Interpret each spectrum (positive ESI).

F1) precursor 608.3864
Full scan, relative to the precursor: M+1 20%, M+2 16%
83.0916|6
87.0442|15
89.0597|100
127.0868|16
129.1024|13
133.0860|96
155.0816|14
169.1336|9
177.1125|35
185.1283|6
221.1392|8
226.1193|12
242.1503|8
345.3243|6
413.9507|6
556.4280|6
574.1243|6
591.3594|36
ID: Fragments: 221.1392 C10H21O5+, 177.1125 C8H17O4+, 89.0597 C4H9O2+, 87.0442 C4H7O2+. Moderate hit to HO-PEG13-OH, OCCOCCOCCOCCOCCOCCOCCOCCOCCOCCOCCOCCOCCO; C26H54O14 as [M+NH4]+. The formula is firmer than the structure. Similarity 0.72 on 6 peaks. RT 1.6 min. Energy setting: 35.

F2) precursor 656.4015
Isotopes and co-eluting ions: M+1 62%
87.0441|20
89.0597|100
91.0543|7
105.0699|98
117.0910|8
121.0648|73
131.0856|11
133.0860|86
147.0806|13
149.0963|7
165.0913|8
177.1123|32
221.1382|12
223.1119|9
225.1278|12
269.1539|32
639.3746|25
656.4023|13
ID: Likely formula C34H54O11 ([M+NH4]+, ion C34H58NO11+). RT 1.9 min. Energy setting: 35.
Ranked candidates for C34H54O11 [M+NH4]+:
  CC(c1ccccc1)c1ccc(OCCOCCOCCOCCOCCOCCOCCOCCOCCOCCO)cc1 (in silico) 8%
  CC(c1ccccc1)c1ccccc1OCCOCCOCCOCCOCCOCCOCCOCCOCCOCCO (in silico) 3%
  something else 89%

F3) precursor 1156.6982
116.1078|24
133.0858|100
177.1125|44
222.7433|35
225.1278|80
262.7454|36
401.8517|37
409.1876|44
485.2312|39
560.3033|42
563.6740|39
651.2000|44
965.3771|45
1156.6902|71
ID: No annotation. RT 1.9 min. Energy setting: 35.

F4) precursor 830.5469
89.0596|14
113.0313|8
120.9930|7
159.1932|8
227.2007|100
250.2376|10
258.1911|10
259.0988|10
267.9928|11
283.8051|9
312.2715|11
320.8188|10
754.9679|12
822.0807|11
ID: Unknown. RT 2.1 min. Energy setting: 35.

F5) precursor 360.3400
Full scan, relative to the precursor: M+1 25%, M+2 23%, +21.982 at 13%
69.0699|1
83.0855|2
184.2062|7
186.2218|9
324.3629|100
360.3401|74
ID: No annotation. RT 2.1 min. Energy setting: 35.

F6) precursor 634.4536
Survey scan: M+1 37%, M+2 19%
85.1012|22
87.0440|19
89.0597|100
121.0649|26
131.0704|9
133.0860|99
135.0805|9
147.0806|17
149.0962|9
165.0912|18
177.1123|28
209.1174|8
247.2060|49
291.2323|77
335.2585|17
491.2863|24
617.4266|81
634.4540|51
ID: Fragments: 617.4266 C33H61O10+, 291.2323 C19H31O2+, 89.0597 C4H9O2+. Level 3: C33H60O10 | [M+NH4]+ | Nonoxynol-9 or isomer | CCCCCCCCCc1ccc(OCCOCCOCCOCCOCCOCCOCCOCCOCCO)cc1. (Benzenoids / Phenol ethers). RT 2.2 min. Energy setting: 35.

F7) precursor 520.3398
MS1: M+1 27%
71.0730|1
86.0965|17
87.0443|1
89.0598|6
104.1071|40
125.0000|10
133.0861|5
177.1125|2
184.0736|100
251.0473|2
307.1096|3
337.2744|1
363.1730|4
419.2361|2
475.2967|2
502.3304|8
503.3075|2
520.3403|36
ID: Fragment formulas: 184.0736 C5H15NO4P+, 104.1071 C5H14NO+. lysophosphatidylcholine; LPC 18:2; C26H50NO7P; [M+H]+. RT 2.2 min. Energy setting: 35.

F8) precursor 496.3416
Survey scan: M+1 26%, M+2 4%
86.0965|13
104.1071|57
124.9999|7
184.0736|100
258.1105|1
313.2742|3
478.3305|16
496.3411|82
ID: [M+H]+ of LPC 16:0, C24H50NO7P (rule-based lipid annotation). RT 2.4 min. Energy setting: 35.

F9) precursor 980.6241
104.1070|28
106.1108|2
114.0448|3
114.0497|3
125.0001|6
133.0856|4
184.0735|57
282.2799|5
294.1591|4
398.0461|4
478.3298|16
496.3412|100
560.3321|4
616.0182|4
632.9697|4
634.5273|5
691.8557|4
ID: Unassigned. RT 2.4 min. Energy setting: 35.

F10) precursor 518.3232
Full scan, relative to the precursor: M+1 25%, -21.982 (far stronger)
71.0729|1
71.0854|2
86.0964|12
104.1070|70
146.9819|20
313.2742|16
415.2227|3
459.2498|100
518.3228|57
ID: The precursor loses C3H9N (trimethylamine) to 459.2498. Diagnostic: 104.1070 choline. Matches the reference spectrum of LPC 16:0: C24H50NO7P, ion [M+Na]+. Compound class: lysophosphatidylcholine. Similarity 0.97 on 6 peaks. RT 2.4 min. Energy setting: 35.

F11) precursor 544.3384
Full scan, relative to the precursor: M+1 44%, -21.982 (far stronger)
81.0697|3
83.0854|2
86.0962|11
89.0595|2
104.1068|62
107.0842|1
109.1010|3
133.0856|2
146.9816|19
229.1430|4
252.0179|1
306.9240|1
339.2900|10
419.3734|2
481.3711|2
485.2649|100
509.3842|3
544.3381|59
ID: The precursor loses C3H9N (trimethylamine) to 485.2649. Characteristic ions: 104.1068 choline. [M+Na]+ of LPC 18:1, C26H52NO7P; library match, given at the level the spectrum supports. (lysophosphatidylcholine). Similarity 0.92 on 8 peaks. RT 2.4 min. Energy setting: 35.

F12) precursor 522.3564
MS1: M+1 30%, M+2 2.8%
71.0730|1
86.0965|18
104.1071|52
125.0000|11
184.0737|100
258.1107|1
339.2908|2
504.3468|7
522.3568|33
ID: Assigned ions: 184.0737 C5H15NO4P+, 104.1071 C5H14NO+. Lipid: LPC 18:1 (C26H52NO7P, [M+H]+). RT 2.4 min. Energy setting: 35.

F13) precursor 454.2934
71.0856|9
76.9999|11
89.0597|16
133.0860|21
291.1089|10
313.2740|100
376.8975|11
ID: Main product ions: 313.2740 C19H37O3+, 89.0597 C4H9O2+, 71.0856 C5H11+. Lipid: LPE 16:0 (C21H44NO7P, [M+H]+). RT 2.5 min. Energy setting: 35.

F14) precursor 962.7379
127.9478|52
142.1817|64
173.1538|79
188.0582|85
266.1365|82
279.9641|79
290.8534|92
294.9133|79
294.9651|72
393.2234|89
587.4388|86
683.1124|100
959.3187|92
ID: No annotation. RT 2.5 min. Energy setting: 35.

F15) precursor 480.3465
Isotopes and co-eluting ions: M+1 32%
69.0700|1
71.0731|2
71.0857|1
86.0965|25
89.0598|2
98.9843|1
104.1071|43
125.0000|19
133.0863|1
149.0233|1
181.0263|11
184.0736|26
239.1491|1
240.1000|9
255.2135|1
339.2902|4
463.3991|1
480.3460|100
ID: Fragments: 184.0736 C5H15NO4P+, 125.0000 C2H6O4P+, 104.1071 C5H14NO+, 86.0965 C5H12N+. Likely formula C24H50NO6P ([M+H]+, ion C24H51NO6P+). Likely class: Glycerophospholipids. RT 2.5 min. Energy setting: 35.

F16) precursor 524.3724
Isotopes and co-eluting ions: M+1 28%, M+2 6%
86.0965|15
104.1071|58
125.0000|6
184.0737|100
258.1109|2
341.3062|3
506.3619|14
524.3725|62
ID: Main product ions: 184.0737 C5H15NO4P+, 104.1071 C5H14NO+. lysophosphatidylcholine; LPC 18:0; C26H54NO7P; [M+H]+. RT 2.8 min. Energy setting: 35.

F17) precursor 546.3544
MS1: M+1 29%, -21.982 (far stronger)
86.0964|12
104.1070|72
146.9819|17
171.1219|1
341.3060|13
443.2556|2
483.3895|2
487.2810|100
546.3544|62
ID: Fragment formulas: 487.2810 C23H45NaO7P+, 104.1070 C5H14NO+. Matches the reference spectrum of LPC 18:0: C26H54NO7P, ion [M+Na]+. Compound class: lysophosphatidylcholine. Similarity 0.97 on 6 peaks. RT 2.8 min. Energy setting: 35.

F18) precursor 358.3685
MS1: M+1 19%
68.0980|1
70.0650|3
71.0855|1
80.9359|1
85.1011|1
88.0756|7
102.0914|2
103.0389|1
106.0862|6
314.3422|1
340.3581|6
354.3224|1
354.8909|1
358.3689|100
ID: Assigned ions: 340.3581 C22H46NO+, 71.0855 C5H11+. The ion is C22H48NO2+. RT 2.8 min. Energy setting: 35.

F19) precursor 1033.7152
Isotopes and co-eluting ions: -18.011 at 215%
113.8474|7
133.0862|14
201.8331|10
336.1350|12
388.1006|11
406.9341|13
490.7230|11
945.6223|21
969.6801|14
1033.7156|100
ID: Unassigned. RT 3.2 min. Energy setting: 35.

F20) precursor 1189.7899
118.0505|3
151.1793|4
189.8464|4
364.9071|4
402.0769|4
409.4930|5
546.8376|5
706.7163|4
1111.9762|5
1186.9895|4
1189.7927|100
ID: Unknown. RT 3.2 min. Energy setting: 35.

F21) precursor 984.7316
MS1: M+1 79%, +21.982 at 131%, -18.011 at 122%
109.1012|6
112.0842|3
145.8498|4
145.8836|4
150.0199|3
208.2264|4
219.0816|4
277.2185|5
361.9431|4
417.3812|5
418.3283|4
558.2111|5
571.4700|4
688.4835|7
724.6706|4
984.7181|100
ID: Unknown. RT 3.3 min. Energy setting: 35.

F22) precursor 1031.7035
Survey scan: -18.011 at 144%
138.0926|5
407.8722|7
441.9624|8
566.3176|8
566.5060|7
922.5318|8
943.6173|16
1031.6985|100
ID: Not annotated. RT 3.3 min. Energy setting: 35.

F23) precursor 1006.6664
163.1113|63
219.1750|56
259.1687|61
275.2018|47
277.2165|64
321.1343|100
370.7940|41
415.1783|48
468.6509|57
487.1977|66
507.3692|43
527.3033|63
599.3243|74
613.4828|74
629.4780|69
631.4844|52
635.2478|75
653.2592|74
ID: Unknown. RT 3.4 min. Energy setting: 35.

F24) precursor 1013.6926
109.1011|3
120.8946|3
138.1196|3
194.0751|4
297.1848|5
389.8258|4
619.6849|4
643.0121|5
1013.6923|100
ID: Unassigned. RT 3.5 min. Energy setting: 35.

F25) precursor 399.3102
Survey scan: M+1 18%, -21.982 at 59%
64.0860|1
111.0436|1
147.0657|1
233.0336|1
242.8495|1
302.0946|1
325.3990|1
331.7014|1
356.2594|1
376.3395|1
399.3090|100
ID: No annotation. RT 3.8 min. Energy setting: 35.

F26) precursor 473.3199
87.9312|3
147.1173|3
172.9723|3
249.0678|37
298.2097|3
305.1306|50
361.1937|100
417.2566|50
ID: Peaks explained: 417.2566 C25H38O3P+, 361.1937 C21H30O3P+. Likely formula C29H45O3P ([M+H]+, ion C29H46O3P+). Likely class: Benzene and substituted derivatives. RT 4.0 min. Energy setting: 35.
Ranked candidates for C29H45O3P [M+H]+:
  CC(C)(C)c1ccc(OP(C)(=O)Oc2ccc(C(C)(C)C)cc2C(C)(C)C)c(C(C)(C)C)c1 25%
  bis(2,4-ditert-butylphenyl) methyl phosphite, COP(Oc1ccc(C(C)(C)C)cc1C(C)(C)C)Oc1ccc(C(C)(C)C)cc1C(C)(C)C 14%
  Cc1cc(C(C)(C)C)c(OP(O)Oc2ccc(C(C)(C)C)cc2C(C)(C)C)c(C(C)(C)C)c1 11%
  something else 50%

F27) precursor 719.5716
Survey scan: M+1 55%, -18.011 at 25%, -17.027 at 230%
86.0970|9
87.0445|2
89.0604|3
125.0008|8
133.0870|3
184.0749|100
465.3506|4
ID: Main product ions: 184.0749 C12H10NO+, 86.0970 C5H12N+. Likely formula C39H79N2O7P ([M+H]+, ion C39H80N2O7P+). RT 4.7 min. Energy setting: 35.

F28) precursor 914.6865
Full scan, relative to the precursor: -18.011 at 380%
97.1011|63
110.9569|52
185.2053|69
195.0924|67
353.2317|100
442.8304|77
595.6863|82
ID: Unassigned. RT 5.0 min. Energy setting: 35.

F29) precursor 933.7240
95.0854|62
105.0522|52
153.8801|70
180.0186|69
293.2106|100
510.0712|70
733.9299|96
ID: Not annotated. RT 5.2 min. Energy setting: 35.

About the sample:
Source: Homo sapiens
MS platform: Obitrap ID-X Tribrid
Study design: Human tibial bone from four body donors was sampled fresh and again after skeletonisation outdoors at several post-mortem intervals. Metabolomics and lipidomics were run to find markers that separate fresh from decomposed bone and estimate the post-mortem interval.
Sample: decomposition stage: Fresh; clinical group: deceased body donor; material: tibial bone; time: 2-10 days (fresh, pre-placement); method: reversed-phase C18, positive ESI, lipidomics
Project: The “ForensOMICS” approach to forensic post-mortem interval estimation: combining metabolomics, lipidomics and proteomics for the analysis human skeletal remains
